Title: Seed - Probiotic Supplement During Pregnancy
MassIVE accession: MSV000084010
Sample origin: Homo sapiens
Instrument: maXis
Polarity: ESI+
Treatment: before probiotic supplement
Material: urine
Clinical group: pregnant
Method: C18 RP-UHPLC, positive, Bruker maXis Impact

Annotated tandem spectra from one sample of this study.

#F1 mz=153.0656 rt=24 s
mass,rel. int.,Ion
153.065,100,precursor
108.044,60,C6H6NO+ (CH3NO lost)
110.060,43,C6H8NO+ (HNCO lost)
136.039,30,C7H6NO2+ (NH3 lost)
126.055,19,C6H8NO2+ (HCN lost)
92.049,16,C6H6N+ (CH3NO2 lost)
122.023,9,C6H4NO2+ (CH5N lost)
78.034,9,C5H4N+ (C2H5NO2 lost)
80.050,6,C5H6N+ (C2H3NO2 lost)
109.049,6,
135.056,5,C7H7N2O+ (H2O lost)
96.044,4,C5H6NO+ (C2H3NO lost)
95.037,3,
84.044,2,
137.042,2,
67.042,2,
81.055,2,
111.062,2,
Interpretation: N1-Methyl-2-pyridone-5-carboxamide, Cn1cc(C(N)=O)ccc1=O; C7H8N2O2, [M+H]+. No standard was run. Likely class: Pyridines and derivatives. Confidence 0.96.
Chance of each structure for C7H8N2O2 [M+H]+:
N1-Methyl-2-pyridone-5-carboxamide, Cn1cc(C(N)=O)ccc1=O, p=0.96
other, p=0.04

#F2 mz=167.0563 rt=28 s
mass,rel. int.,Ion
110.035,100,C4H4N3O+ (C2H3NO lost)
124.050,65,C5H6N3O+ (HNCO lost)
167.056,58,precursor
149.045,53,C6H5N4O+ (H2O lost)
96.056,20,C4H6N3+ (C2HNO2 lost)
85.060,18,
148.039,12,
84.960,8,
69.044,7,C3H5N2+ (C3H2N2O2 lost)
82.039,7,C3H4N3+ (C3H3NO2 lost)
150.046,7,
94.040,6,C4H4N3+ (C2H3NO2 lost)
135.030,6,C5H3N4O+ (CH4O lost)
125.058,5,
121.053,5,
108.042,4,
109.028,4,
136.015,4,
67.017,4,
81.010,3,
92.050,3,
123.064,3,
67.030,3,
Interpretation: Likely formula C6H6N4O2 ([M+H]+, ion C6H7N4O2+). Likely class: Imidazopyrimidines. Confidence 0.97.

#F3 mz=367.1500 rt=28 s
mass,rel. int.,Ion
230.081,100,C13H12NO3+
156.081,79,C11H10N+
184.076,65,C12H10NO+
170.060,57,C11H8NO+
202.086,52,C12H12NO2+
144.081,49,C10H10N+
188.070,46,C11H10NO2+
182.060,35,C12H8NO+
168.081,34,C12H10N+
332.114,29,
212.070,26,
160.076,23,C10H10NO+
229.096,20,C13H13N2O2+
130.065,20,C9H8N+
258.112,18,C15H16NO3+
146.060,16,C9H8NO+
231.084,16,
254.083,16,
172.075,13,
183.065,12,
314.102,12,C17H16NO5+ (2 H2O + NH3 lost)
350.124,12,
157.085,12,
158.096,11,C11H12N+
247.110,11,
132.080,11,C9H10N+
200.069,10,
185.080,10,
284.092,10,
228.067,10,
203.090,9,
222.092,9,C15H12NO+
170.096,9,C12H12N+
183.091,8,C12H11N2+
240.100,7,
226.086,7,
Interpretation: Formula C17H22N2O7, ion [M+H]+. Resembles 1-beta-D-Glucopyranosyl-L-tryptophan (NC(Cc1cn(C2OC(CO)C(O)C(O)C2O)c2ccccc12)C(=O)O) but not peak for peak; possibly an isomer.
